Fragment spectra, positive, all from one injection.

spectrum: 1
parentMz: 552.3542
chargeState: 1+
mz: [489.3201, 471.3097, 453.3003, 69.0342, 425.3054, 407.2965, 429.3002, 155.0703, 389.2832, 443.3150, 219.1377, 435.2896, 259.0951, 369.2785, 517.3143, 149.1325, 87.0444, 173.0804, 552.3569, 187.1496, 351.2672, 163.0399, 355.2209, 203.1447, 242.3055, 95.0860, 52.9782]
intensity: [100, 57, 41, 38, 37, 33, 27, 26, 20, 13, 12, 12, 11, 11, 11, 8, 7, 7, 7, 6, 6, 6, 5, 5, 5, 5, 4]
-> Assigned ions: 489.3201 C29H45O6+, 471.3097 C29H43O5+, 453.3003 C29H41O4+. Likely formula C30H46O8 ([M+NH4]+, ion C30H50NO8+). Retention time: 406 s.

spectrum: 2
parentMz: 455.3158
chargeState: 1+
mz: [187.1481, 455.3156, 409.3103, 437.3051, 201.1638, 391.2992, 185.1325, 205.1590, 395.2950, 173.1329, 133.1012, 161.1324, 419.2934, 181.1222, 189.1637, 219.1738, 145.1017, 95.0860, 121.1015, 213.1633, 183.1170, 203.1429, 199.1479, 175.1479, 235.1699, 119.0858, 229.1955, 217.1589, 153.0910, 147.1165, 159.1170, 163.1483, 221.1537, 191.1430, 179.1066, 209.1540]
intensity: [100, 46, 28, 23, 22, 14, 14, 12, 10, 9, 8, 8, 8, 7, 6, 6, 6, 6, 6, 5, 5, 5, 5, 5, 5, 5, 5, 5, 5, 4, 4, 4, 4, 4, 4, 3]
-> Assigned ions: 437.3051 C29H41O3+, 409.3103 C28H41O2+, 187.1481 C14H19+. Composition C29H43O4+; not identified further. Retention time: 408 s.

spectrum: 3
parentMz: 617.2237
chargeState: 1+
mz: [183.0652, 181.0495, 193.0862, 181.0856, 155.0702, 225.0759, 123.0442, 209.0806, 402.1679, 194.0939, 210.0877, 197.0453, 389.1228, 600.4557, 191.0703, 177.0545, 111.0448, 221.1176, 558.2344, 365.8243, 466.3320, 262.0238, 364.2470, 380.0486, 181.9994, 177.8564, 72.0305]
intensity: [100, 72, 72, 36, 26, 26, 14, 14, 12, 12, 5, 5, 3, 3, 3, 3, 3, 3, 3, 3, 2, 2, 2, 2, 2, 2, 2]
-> Assigned ions: 193.0862 C11H13O3+, 183.0652 C9H11O4+, 181.0495 C9H9O4+. Likely formula C31H36O13 ([M+H]+, ion C31H37O13+). Retention time: 410 s.

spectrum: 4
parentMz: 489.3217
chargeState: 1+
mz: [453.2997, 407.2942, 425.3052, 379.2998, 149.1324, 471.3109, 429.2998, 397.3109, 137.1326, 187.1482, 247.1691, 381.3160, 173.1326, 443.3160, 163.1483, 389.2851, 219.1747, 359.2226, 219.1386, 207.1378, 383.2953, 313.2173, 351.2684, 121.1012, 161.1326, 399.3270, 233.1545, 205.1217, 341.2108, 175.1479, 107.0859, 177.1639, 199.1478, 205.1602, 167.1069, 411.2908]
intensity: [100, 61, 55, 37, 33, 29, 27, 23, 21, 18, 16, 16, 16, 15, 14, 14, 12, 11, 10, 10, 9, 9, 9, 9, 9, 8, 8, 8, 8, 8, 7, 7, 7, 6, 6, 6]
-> Fragment formulas: 453.2997 C29H41O4+, 425.3052 C28H41O3+, 407.2942 C28H39O2+. Composition C29H45O6+; not identified further. Retention time: 412 s.

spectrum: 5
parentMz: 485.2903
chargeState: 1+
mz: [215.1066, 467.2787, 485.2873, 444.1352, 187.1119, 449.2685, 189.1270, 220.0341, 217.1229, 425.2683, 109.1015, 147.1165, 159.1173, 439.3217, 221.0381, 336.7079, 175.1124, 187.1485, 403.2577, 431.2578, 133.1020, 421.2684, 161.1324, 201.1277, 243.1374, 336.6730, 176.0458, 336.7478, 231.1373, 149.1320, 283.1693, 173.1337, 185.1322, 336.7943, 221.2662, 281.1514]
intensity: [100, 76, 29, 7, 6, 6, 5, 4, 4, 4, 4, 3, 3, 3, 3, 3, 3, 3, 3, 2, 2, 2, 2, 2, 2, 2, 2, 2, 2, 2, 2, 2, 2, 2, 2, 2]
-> Fragments: 467.2787 C29H39O5+, 449.2685 C29H37O4+, 215.1066 C14H15O2+, 189.1270 C13H17O+, 187.1119 C13H15O+. Composition C29H41O6+; not identified further. Retention time: 418 s.

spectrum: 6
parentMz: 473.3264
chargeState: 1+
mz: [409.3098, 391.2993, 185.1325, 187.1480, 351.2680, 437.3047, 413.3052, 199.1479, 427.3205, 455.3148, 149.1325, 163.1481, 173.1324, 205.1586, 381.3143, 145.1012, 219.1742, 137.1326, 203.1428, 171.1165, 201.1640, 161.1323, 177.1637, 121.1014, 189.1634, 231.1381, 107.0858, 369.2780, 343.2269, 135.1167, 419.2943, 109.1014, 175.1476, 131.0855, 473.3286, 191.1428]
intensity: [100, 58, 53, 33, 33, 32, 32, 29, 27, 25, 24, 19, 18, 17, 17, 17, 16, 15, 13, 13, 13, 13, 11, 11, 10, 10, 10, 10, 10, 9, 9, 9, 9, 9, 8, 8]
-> Main product ions: 409.3098 C28H41O2+, 391.2993 C28H39O+. Composition C29H45O5+; not identified further. Retention time: 419 s.

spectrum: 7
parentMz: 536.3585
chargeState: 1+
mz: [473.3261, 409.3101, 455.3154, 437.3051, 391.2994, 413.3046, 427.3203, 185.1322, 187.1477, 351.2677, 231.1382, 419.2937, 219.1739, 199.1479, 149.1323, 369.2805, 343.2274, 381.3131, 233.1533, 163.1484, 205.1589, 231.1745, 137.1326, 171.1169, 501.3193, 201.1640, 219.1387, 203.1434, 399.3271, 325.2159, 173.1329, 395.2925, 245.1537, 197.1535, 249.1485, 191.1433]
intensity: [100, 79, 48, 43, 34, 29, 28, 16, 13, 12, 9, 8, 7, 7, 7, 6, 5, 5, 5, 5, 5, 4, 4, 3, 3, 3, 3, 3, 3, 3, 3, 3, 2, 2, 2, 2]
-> Fragments: 473.3261 C29H45O5+, 409.3101 C28H41O2+. Likely formula C30H46O7 ([M+NH4]+, ion C30H50NO7+). Retention time: 419 s.

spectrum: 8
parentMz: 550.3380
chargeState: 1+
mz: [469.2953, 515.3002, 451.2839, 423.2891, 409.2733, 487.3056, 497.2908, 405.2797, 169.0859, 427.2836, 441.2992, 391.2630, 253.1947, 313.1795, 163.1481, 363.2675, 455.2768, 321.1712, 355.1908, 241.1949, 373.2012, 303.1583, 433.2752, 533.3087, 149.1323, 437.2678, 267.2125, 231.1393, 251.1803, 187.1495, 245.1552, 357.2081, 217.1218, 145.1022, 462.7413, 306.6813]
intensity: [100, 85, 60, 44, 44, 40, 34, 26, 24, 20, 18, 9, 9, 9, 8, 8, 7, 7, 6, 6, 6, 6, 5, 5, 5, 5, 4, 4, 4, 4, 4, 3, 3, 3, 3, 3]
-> Peaks explained: 515.3002 C30H43O7+, 469.2953 C29H41O5+. Composition C30H48NO8+; not identified further. Retention time: 420 s.

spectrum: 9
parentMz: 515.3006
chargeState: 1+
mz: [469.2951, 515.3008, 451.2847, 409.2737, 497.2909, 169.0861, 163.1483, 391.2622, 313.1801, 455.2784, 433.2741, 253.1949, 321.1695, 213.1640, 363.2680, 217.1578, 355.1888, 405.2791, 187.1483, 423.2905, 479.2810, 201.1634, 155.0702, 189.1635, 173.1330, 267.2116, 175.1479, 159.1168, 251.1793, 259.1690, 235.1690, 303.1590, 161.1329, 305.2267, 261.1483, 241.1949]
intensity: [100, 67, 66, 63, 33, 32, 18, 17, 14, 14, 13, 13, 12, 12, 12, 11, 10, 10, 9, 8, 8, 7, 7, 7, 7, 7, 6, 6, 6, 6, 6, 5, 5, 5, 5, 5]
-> Fragments: 469.2951 C29H41O5+, 451.2847 C29H39O4+, 409.2737 C27H37O3+. Composition C30H43O7+; not identified further. Co-elutes with scan 8, which gives this ion as a fragment: possibly formed in the source. Retention time: 421 s.

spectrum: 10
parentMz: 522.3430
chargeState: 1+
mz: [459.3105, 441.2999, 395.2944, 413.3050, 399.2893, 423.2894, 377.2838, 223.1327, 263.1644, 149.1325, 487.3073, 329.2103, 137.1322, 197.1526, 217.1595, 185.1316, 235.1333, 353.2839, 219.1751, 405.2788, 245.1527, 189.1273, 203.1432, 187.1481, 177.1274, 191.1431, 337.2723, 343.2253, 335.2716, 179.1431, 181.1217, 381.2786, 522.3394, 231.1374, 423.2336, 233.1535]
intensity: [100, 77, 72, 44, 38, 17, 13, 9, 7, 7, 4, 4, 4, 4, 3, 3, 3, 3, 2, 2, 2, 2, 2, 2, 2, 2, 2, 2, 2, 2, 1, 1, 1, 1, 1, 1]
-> Assigned ions: 459.3105 C28H43O5+, 441.2999 C28H41O4+. Composition C29H48NO7+; not identified further. Retention time: 421 s.

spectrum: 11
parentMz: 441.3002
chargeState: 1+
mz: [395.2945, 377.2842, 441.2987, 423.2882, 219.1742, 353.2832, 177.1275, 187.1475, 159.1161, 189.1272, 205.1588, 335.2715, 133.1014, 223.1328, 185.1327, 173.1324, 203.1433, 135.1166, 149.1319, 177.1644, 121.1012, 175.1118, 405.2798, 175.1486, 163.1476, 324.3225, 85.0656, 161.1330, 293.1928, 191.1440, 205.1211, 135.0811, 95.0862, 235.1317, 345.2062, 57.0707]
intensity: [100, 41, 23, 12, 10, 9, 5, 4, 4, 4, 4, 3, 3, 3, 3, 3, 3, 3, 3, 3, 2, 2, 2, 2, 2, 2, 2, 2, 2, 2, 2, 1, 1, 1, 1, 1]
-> Main product ions: 395.2945 C27H39O2+, 377.2842 C27H37O+, 353.2832 C25H37O+, 219.1742 C15H23O+, 187.1475 C14H19+, 177.1275 C12H17O+. Composition C28H41O4+; not identified further. Possibly an in-source product of scan 8. Retention time: 421 s.

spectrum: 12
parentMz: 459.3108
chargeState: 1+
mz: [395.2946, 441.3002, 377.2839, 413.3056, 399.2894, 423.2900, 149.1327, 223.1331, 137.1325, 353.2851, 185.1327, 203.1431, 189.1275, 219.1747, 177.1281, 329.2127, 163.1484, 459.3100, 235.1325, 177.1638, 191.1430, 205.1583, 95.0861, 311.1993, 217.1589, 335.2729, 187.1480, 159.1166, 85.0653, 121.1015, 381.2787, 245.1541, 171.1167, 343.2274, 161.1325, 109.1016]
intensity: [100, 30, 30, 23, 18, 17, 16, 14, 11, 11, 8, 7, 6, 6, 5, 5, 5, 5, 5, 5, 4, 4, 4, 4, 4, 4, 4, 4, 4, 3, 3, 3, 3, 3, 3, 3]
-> Assigned ions: 441.3002 C28H41O4+, 395.2946 C27H39O2+. Composition C28H43O5+; not identified further. Co-elutes with scan 10, which gives this ion as a fragment: possibly formed in the source. Retention time: 422 s.

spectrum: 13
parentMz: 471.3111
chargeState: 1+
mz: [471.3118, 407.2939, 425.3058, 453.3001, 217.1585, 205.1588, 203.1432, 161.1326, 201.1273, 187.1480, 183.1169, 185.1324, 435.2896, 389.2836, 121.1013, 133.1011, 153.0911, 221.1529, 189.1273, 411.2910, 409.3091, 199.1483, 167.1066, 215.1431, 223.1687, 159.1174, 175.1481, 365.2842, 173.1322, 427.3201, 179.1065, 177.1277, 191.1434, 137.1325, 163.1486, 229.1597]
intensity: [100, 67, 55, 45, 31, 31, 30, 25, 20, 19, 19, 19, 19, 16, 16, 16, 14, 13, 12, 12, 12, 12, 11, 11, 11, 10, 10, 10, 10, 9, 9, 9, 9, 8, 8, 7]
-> Fragment formulas: 453.3001 C29H41O4+, 425.3058 C28H41O3+, 407.2939 C28H39O2+. Composition C29H43O5+; not identified further. Retention time: 423 s.

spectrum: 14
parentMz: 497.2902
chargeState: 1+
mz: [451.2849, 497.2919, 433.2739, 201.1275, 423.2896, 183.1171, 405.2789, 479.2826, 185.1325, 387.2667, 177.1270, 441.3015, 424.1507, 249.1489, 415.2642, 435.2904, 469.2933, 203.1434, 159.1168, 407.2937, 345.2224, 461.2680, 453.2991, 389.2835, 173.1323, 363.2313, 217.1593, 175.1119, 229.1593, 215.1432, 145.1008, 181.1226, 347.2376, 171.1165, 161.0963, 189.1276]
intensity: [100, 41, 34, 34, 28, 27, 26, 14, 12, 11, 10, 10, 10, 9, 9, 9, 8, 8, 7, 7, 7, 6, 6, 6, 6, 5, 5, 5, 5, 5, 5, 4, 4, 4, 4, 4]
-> Fragment formulas: 451.2849 C29H39O4+, 433.2739 C29H37O3+, 201.1275 C14H17O+. Composition C30H41O6+; not identified further. Retention time: 434 s.

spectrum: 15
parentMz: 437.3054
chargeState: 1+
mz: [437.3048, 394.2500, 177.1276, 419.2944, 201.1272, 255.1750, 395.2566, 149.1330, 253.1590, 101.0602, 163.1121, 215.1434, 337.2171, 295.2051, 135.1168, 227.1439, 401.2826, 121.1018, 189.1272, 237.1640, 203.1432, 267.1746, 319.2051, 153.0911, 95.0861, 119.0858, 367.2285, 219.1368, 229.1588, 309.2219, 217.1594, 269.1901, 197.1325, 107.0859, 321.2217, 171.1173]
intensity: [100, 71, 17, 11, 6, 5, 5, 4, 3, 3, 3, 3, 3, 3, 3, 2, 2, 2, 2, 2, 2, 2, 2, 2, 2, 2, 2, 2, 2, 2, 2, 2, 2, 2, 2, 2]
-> Main product ions: 419.2944 C29H39O2+, 255.1750 C18H23O+, 201.1272 C14H17O+, 177.1276 C12H17O+. Ion formula probably C29H41O3+. Retention time: 435 s.

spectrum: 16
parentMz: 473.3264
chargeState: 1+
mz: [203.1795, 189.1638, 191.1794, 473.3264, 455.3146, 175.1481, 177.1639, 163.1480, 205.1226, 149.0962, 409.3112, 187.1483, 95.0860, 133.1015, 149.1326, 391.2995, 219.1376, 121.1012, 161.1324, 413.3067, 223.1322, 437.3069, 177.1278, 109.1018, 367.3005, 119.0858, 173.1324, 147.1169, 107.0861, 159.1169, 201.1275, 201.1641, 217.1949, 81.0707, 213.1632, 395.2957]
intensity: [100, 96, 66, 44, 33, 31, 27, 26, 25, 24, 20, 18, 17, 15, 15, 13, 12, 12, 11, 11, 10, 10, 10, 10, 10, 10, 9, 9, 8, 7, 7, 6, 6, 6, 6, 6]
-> Fragments: 455.3146 C29H43O4+, 203.1795 C15H23+, 191.1794 C14H23+, 189.1638 C14H21+, 177.1639 C13H21+, 175.1481 C13H19+. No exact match. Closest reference: Platanic acid, CC(=O)C1CCC2(C(=O)O)CCC3(C)C(CCC4C5(C)CCC(O)C(C)(C)C5CCC43C)C12 ([M+H]+ 459.3469), shifted by +13.9793 (+O -H2). 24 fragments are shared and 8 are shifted. Likely C29H44O5, observed as [M+H]+. The formula is firmer than the structure. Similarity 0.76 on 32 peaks. Retention time: 439 s.

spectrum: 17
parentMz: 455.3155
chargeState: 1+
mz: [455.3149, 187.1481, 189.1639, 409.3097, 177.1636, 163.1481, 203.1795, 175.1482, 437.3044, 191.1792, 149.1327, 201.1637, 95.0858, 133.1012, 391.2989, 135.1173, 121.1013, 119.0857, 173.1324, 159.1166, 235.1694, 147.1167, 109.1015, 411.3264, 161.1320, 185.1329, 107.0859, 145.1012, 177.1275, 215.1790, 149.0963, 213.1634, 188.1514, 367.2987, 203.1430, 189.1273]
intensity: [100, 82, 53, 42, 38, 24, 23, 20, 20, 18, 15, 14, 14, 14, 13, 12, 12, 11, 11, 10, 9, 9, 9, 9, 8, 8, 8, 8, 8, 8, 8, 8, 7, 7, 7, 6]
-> Fragments: 189.1639 C14H21+, 187.1481 C14H19+. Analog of Platanic acid (CC(=O)C1CCC2(C(=O)O)CCC3(C)C(CCC4C5(C)CCC(O)C(C)(C)C5CCC43C)C12); mass difference -4.0313, -H4. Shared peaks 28, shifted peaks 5. That gives C29H42O4 ([M+H]+). Treat the relationship as a lead only. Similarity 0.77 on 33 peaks. Possibly an in-source product of scan 16. Retention time: 440 s.

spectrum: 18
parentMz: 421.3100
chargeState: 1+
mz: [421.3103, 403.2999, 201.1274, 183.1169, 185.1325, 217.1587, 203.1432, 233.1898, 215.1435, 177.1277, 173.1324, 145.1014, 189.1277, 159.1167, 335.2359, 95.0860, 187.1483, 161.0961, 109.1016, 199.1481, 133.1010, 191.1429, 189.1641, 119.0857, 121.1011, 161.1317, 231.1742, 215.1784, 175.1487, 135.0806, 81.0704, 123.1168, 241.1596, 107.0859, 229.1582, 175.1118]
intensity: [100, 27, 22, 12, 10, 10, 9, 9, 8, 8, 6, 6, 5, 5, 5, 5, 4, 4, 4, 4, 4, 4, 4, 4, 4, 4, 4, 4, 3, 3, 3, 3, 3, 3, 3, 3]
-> Assigned ions: 403.2999 C29H39O+, 201.1274 C14H17O+. Ion formula probably C29H41O2+. Retention time: 441 s.

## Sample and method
Sample origin: Theobroma cacao
MS platform: Orbitrap Fusion
Study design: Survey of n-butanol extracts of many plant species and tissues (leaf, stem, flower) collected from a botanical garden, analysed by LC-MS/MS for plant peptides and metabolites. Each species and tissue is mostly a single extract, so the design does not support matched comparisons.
Material: leaf
Setting: botanical garden, adult live plants
Title: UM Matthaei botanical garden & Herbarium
